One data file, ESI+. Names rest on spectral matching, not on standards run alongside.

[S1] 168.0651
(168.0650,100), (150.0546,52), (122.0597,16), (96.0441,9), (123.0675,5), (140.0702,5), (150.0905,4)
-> Ion C8H10NO3+, likely [M+H]+ of C8H9NO3; structure open. (p = 0.99). It comes off at 0.4 min.
Chance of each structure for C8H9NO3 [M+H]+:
- Pyridoxal, Cc1ncc(CO)c(C=O)c1O (0.28)
- 3-(5-hydroxy-2-pyridinyl)propanoic acid, O=C(O)CCc1ccc(O)cn1 (0.06)
- 3-(3-hydroxy-2-pyridinyl)propanoic acid, O=C(O)CCc1ncccc1O (0.06)
- not listed (0.60)
Assigned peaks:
- m/z 168.0650 precursor
- m/z 150.0546 C8H8NO2+
- m/z 140.0702 C7H10NO2+
- m/z 123.0675 C7H9NO+•
- m/z 122.0597 C7H8NO+
- m/z 96.0441 C5H6NO+

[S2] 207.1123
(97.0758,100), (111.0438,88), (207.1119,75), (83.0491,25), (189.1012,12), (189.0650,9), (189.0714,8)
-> Ion C11H15N2O2+, likely [M+H]+ of C11H14N2O2; structure open. (p = 0.97). It comes off at 0.5 min.
Chance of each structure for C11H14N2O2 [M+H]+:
- [5-[(3,5-dimethylpyrazol-1-yl)methyl]furan-2-yl]methanol, Cc1cc(C)n(Cc2ccc(CO)o2)n1 (0.41)
- [5-[(4,5-dimethylimidazol-1-yl)methyl]furan-2-yl]methanol, Cc1ncn(Cc2ccc(CO)o2)c1C (0.04)
- not listed (0.55)
Assigned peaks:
- m/z 207.1119 precursor
- m/z 189.1012 C11H13N2O+
- m/z 111.0438 C6H7O2+
- m/z 97.0758 C5H9N2+
- m/z 83.0491 C5H7O+

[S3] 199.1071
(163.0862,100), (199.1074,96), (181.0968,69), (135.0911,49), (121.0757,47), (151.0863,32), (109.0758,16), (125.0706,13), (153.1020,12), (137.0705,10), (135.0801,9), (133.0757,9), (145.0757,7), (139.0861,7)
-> Ion C9H15N2O3+, likely [M+H]+ of C9H14N2O3; structure open. Class: Diazines. (p = 0.98). It comes off at 0.5 min.
Chance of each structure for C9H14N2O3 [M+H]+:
- 2-Methyl-3-(2',3',4'-trihydroxybutyl)pyrazine, Cc1nccnc1CC(O)C(O)CO (0.26)
- 4-(6-methylpyrazin-2-yl)butane-1,2,3-triol, Cc1cncc(CC(O)C(O)CO)n1 (0.22)
- not listed (0.52)
Assigned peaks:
- m/z 199.1074 precursor
- m/z 181.0968 C9H13N2O2+
- m/z 163.0862 C9H11N2O+
- m/z 153.1020 C8H13N2O+
- m/z 151.0863 C8H11N2O+
- m/z 145.0757 C9H9N2+
- m/z 139.0861 C7H11N2O+
- m/z 137.0705 C7H9N2O+
- m/z 135.0911 C8H11N2+
- m/z 133.0757 C8H9N2+
- m/z 125.0706 C6H9N2O+
- m/z 121.0757 C7H9N2+
- m/z 109.0758 C6H9N2+

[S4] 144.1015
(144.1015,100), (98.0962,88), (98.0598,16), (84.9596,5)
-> Composition C7H14NO2+; not identified further. (p = 1.00). It comes off at 0.4 min.
Assigned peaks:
- m/z 144.1015 precursor
- m/z 98.0962 C6H12N+
- m/z 98.0598 C5H8NO+

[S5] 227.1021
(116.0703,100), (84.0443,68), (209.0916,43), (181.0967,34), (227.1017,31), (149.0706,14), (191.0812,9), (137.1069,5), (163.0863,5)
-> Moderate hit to PyroGlu-Pro, O=C1CCC(C(=O)N2CCCC2C(=O)O)N1; C10H14N2O4 as [M+H]+. The formula is firmer than the structure. It comes off at 0.6 min.
Assigned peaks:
- m/z 227.1017 precursor
- m/z 209.0916 C10H13N2O3+
- m/z 181.0967 C9H13N2O2+
- m/z 116.0703 C5H10NO2+
- m/z 84.0443 C4H6NO+

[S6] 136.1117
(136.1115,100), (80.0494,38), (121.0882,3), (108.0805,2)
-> Composition C9H14N+; not identified further. (p = 1.00). It comes off at 0.5 min.
Assigned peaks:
- m/z 136.1115 precursor
- m/z 108.0805 C7H10N+
- m/z 80.0494 C5H6N+

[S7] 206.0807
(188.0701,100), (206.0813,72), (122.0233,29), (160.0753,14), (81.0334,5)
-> Ion C11H12NO3+, likely [M+H]+ of C11H11NO3; structure open. (p = 0.93). It comes off at 0.6 min.
Chance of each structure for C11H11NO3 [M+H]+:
- C#CCCC(=O)Nc1c(O)cccc1O (in silico) (0.14)
- 3-[(4-hydroxyanilino)methylidene]oxolan-2-one, O=C1OCCC1=CNc1ccc(O)cc1 (0.05)
- not listed (0.81)
Assigned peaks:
- m/z 206.0813 precursor
- m/z 188.0701 C11H10NO2+
- m/z 160.0753 C10H10NO+
- m/z 122.0233 C6H4NO2+
- m/z 81.0334 C5H5O+

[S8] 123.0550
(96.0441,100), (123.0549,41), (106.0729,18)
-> Ion C6H7N2O+, likely [M+H]+ of C6H6N2O; structure open. (p = 0.89). It comes off at 0.7 min.
Assigned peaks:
- m/z 123.0549 precursor
- m/z 96.0441 C5H6NO+

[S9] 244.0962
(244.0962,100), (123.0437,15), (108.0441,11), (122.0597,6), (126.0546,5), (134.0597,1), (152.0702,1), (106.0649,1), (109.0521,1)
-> Ion C14H14NO3+, likely [M+H]+ of C14H13NO3; structure open. (p = 0.82). It comes off at 0.7 min.
Assigned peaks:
- m/z 244.0962 precursor
- m/z 152.0702 C8H10NO2+
- m/z 134.0597 C8H8NO+
- m/z 126.0546 C6H8NO2+
- m/z 123.0437 C7H7O2+
- m/z 122.0597 C7H8NO+
- m/z 108.0441 C6H6NO+
- m/z 106.0649 C7H8N+

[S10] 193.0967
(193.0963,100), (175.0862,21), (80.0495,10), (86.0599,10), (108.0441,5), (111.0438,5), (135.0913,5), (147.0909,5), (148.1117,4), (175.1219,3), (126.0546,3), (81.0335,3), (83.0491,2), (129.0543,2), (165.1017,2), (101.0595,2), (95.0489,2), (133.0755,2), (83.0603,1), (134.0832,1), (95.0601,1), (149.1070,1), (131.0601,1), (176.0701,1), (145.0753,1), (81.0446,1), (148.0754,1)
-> Ion C10H13N2O2+, likely [M+H]+ of C10H12N2O2; structure open. (p = 0.72). It comes off at 0.5 min.
Chance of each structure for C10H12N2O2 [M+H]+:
- [5-[(pyrrol-1-ylamino)methyl]furan-2-yl]methanol, OCc1ccc(CNn2cccc2)o1 (0.42)
- N#CC1=CCCC(N2CCCC2=O)O1 (0.08)
- not listed (0.50)
Assigned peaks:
- m/z 193.0963 precursor
- m/z 176.0701 C10H10NO2+
- m/z 175.0862 C10H11N2O+
- m/z 165.1017 C9H13N2O+
- m/z 149.1070 C9H13N2+
- m/z 148.0754 C9H10NO+
- m/z 147.0909 C9H11N2+
- m/z 145.0753 C9H9N2+
- m/z 135.0913 C8H11N2+
- m/z 133.0755 C8H9N2+
- m/z 131.0601 C8H7N2+
- m/z 126.0546 C6H8NO2+
- m/z 111.0438 C6H7O2+
- m/z 108.0441 C6H6NO+
- m/z 101.0595 C5H9O2+
- m/z 95.0601 C5H7N2+
- m/z 95.0489 C6H7O+
- m/z 86.0599 C4H8NO+
- m/z 83.0603 C4H7N2+
- m/z 83.0491 C5H7O+
- m/z 81.0446 C4H5N2+
- m/z 81.0335 C5H5O+
- m/z 80.0495 C5H6N+

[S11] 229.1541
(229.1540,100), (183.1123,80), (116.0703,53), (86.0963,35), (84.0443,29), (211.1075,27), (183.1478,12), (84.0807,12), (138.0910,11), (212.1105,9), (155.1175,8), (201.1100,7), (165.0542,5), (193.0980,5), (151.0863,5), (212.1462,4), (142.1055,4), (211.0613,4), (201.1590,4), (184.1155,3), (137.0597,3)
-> Ion C11H21N2O3+, likely [M+H]+ of C11H20N2O3; structure open. (p = 0.95). It comes off at 0.6 min.
Assigned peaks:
- m/z 229.1540 precursor
- m/z 201.1590 C10H21N2O2+
- m/z 183.1478 C10H19N2O+
- m/z 183.1123 C9H15N2O2+
- m/z 155.1175 C8H15N2O+
- m/z 151.0863 C8H11N2O+
- m/z 138.0910 C8H12NO+
- m/z 137.0597 C8H9O2+
- m/z 116.0703 C5H10NO2+
- m/z 86.0963 C5H12N+
- m/z 84.0807 C5H10N+
- m/z 84.0443 C4H6NO+

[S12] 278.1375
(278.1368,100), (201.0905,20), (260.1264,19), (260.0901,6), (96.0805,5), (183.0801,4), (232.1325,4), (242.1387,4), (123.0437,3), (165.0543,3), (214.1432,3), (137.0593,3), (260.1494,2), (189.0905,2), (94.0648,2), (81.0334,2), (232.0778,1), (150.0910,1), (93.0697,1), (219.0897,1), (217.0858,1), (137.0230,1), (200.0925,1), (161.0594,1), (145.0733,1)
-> Composition C15H20NO4+; not identified further. (p = 0.98). It comes off at 0.5 min.
Assigned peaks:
- m/z 278.1368 precursor
- m/z 232.1325 C14H18NO2+
- m/z 217.0858 C13H13O3+
- m/z 201.0905 C13H13O2+
- m/z 189.0905 C12H13O2+
- m/z 183.0801 C13H11O+
- m/z 165.0543 C9H9O3+
- m/z 161.0594 C10H9O2+
- m/z 150.0910 C9H12NO+
- m/z 137.0593 C8H9O2+
- m/z 137.0230 C7H5O3+
- m/z 123.0437 C7H7O2+
- m/z 96.0805 C6H10N+
- m/z 94.0648 C6H8N+
- m/z 93.0697 C7H9+
- m/z 81.0334 C5H5O+

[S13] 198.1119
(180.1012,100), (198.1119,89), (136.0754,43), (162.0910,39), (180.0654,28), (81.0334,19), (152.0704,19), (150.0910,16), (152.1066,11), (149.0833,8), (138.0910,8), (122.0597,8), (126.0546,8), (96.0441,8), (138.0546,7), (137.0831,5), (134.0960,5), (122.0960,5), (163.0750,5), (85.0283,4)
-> Ion C10H16NO3+, likely [M+H]+ of C10H15NO3; structure open. (p = 0.83). It comes off at 0.4 min.
Assigned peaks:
- m/z 198.1119 precursor
- m/z 180.1012 C10H14NO2+
- m/z 163.0750 C10H11O2+
- m/z 162.0910 C10H12NO+
- m/z 152.1066 C9H14NO+
- m/z 152.0704 C8H10NO2+
- m/z 150.0910 C9H12NO+
- m/z 138.0910 C8H12NO+
- m/z 138.0546 C7H8NO2+
- m/z 136.0754 C8H10NO+
- m/z 134.0960 C9H12N+
- m/z 126.0546 C6H8NO2+
- m/z 122.0960 C8H12N+
- m/z 122.0597 C7H8NO+
- m/z 96.0441 C5H6NO+
- m/z 85.0283 C4H5O2+
- m/z 81.0334 C5H5O+

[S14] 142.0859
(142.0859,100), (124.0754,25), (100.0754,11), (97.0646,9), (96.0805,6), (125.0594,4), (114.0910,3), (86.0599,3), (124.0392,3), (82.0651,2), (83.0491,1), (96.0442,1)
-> Composition C7H12NO2+; not identified further. (p = 0.99). It comes off at 0.6 min.
Chance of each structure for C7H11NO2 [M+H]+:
- 1-(2-oxopropyl)pyrrolidin-2-one, CC(=O)CN1CCCC1=O (0.33)
- not listed (0.67)
Assigned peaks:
- m/z 142.0859 precursor
- m/z 125.0594 C7H9O2+
- m/z 124.0754 C7H10NO+
- m/z 114.0910 C6H12NO+
- m/z 100.0754 C5H10NO+
- m/z 97.0646 C6H9O+
- m/z 96.0805 C6H10N+
- m/z 96.0442 C5H6NO+
- m/z 86.0599 C4H8NO+
- m/z 83.0491 C5H7O+
- m/z 82.0651 C5H8N+

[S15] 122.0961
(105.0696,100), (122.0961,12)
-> Composition C8H12N+; not identified further. Class: Benzene and substituted derivatives. (p = 1.00). It comes off at 0.7 min.
Assigned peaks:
- m/z 122.0961 precursor
- m/z 105.0696 C8H9+

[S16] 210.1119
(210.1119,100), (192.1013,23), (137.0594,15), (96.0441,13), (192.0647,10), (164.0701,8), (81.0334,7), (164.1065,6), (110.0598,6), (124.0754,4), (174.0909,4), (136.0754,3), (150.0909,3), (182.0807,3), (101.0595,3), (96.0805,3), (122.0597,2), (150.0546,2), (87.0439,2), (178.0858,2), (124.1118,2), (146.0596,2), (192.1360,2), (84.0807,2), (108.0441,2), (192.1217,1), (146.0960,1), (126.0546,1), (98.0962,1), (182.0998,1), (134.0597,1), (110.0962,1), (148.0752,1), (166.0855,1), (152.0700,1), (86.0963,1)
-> Ion C11H16NO3+, likely [M+H]+ of C11H15NO3; structure open. (p = 0.84). It comes off at 0.5 min.
Assigned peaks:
- m/z 210.1119 precursor
- m/z 192.1013 C11H14NO2+
- m/z 182.0807 C9H12NO3+
- m/z 178.0858 C10H12NO2+
- m/z 174.0909 C11H12NO+
- m/z 166.0855 C9H12NO2+
- m/z 164.1065 C10H14NO+
- m/z 164.0701 C9H10NO2+
- m/z 152.0700 C8H10NO2+
- m/z 150.0909 C9H12NO+
- m/z 150.0546 C8H8NO2+
- m/z 148.0752 C9H10NO+
- m/z 146.0960 C10H12N+
- m/z 146.0596 C9H8NO+
- m/z 137.0594 C8H9O2+
- m/z 136.0754 C8H10NO+
- m/z 134.0597 C8H8NO+
- m/z 126.0546 C6H8NO2+
- m/z 124.1118 C8H14N+
- m/z 124.0754 C7H10NO+
- m/z 122.0597 C7H8NO+
- m/z 110.0962 C7H12N+
- m/z 110.0598 C6H8NO+
- m/z 108.0441 C6H6NO+
- m/z 101.0595 C5H9O2+
- m/z 98.0962 C6H12N+
- m/z 96.0805 C6H10N+
- m/z 96.0441 C5H6NO+
- m/z 87.0439 C4H7O2+
- m/z 86.0963 C5H12N+
- m/z 84.0807 C5H10N+
- m/z 81.0334 C5H5O+

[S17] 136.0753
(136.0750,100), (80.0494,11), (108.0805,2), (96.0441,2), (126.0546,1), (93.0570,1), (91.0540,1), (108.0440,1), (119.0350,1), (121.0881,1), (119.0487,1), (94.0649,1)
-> Composition C8H10NO+; not identified further. (p = 1.00). It comes off at 0.4 min.
Assigned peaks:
- m/z 136.0750 precursor
- m/z 119.0487 C8H7O+
- m/z 108.0805 C7H10N+
- m/z 108.0440 C6H6NO+
- m/z 96.0441 C5H6NO+
- m/z 94.0649 C6H8N+
- m/z 93.0570 C6H7N+•
- m/z 91.0540 C7H7+
- m/z 80.0494 C5H6N+

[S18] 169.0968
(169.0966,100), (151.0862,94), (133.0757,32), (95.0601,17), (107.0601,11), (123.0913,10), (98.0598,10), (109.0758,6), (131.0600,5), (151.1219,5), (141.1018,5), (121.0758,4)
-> Ion C8H13N2O2+, likely [M+H]+ of C8H12N2O2; structure open. (p = 0.94). It comes off at 0.5 min.
Chance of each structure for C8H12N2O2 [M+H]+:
- 2-[3-(2-hydroxyethyl)pyrazin-2-yl]ethanol, OCCc1nccnc1CCO (0.44)
- 2-[5-(2-hydroxyethyl)pyrazin-2-yl]ethanol, OCCc1cnc(CCO)cn1 (0.08)
- not listed (0.48)
Assigned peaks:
- m/z 169.0966 precursor
- m/z 151.0862 C8H11N2O+
- m/z 141.1018 C7H13N2O+
- m/z 133.0757 C8H9N2+
- m/z 123.0913 C7H11N2+
- m/z 121.0758 C7H9N2+
- m/z 109.0758 C6H9N2+
- m/z 107.0601 C6H7N2+
- m/z 98.0598 C5H8NO+
- m/z 95.0601 C5H7N2+

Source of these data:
Acquired on: Q Exactive
Study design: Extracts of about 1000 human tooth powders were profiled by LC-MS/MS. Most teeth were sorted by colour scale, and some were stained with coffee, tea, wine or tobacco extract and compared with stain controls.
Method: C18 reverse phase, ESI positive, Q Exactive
Extract: methanol-water (1:1)
Material: coffee stain extract
Run type: standard
Project: phase2 1000 teeth
